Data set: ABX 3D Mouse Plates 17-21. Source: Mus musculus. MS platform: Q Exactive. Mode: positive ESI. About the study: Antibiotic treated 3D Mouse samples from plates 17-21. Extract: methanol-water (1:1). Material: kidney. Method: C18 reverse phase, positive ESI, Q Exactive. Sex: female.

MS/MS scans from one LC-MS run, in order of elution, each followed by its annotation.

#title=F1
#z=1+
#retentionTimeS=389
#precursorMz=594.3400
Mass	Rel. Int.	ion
55.055	3
57.070	8	C4H9+
67.054	17	C5H7+
69.070	17	C5H9+
81.070	19	C6H9+
83.086	22	C6H11+
86.096	12	C5H12N+
87.044	46	C4H7O2+
93.070	3
95.086	23	C7H11+
97.101	14	C7H13+
104.107	3
107.085	9	C8H11+
109.101	14	C8H13+
111.117	3
115.039	43	C5H7O3+
121.101	13	C9H13+
125.000	3
135.117	8	C10H15+
149.132	4
171.065	7	C8H11O4+
184.073	74	C5H15NO4P+
189.075	20	C8H13O5+
265.253	9	C18H33O+
269.043	3
339.289	24	C21H39O3+
453.321	100	C26H45O6+
454.324	14
//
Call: Composition C28H53NO10P+; not identified further. Confidence 0.96.

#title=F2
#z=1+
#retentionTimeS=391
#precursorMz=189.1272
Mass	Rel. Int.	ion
67.054	34	C5H7+
68.058	24
69.070	8	C5H9+
79.054	12	C6H7+
81.070	16	C6H9+
83.086	10	C6H11+
91.054	100	C7H7+ (loss of C6H10O)
93.070	15	C7H9+ (loss of C6H8O)
95.085	23	C7H11+ (loss of C6H6O)
96.089	6
105.070	31	C8H9+ (loss of C5H8O)
107.085	28	C8H11+ (loss of C5H6O)
109.101	27	C8H13+ (loss of C5H4O)
110.104	53
111.081	6	C7H11O+ (loss of C6H6)
119.085	26	C9H11+ (loss of C4H6O)
121.101	21	C9H13+ (loss of C4H4O)
129.070	17	C10H9+ (loss of C3H8O)
133.065	6	C9H9O+ (loss of C4H8)
133.101	37	C10H13+ (loss of C3H4O)
143.086	9	C11H11+ (loss of C2H6O)
145.101	8	C11H13+ (loss of C2H4O)
147.080	7	C10H11O+ (loss of C3H6)
147.117	25	C11H15+ (loss of C2H2O)
161.132	15	C12H17+ (loss of CO)
171.117	26	C13H15+ (loss of H2O)
174.120	6
189.127	75	precursor
//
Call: Composition C13H17O+; not identified further. Confidence 1.00.

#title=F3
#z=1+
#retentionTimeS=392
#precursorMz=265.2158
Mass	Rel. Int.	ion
67.055	79	C5H7+
69.070	10	C5H9+
79.054	14	C6H7+
81.070	100	C6H9+
91.054	6	C7H7+
93.070	24	C7H9+
95.085	72	C7H11+
107.085	19	C8H11+
109.101	59	C8H13+
119.085	7	C9H11+
121.101	25	C9H13+
123.117	36	C9H15+
131.085	9	C10H11+
133.101	8	C10H13+
135.080	6	C9H11O+
135.117	28	C10H15+
137.132	16	C10H17+
145.101	10	C11H13+
149.096	9	C10H13O+
149.132	22	C11H17+
159.117	12
163.111	9	C11H15O+
173.132	9
191.179	11	C14H23+ (loss of C3H6O2)
205.195	7	C15H25+ (loss of C2H4O2)
215.180	21	C16H23+ (loss of CH6O2)
233.190	16	C16H25O+ (loss of CH4O)
265.217	31	precursor
//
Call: Composition C17H29O2+; not identified further. Confidence 1.00.
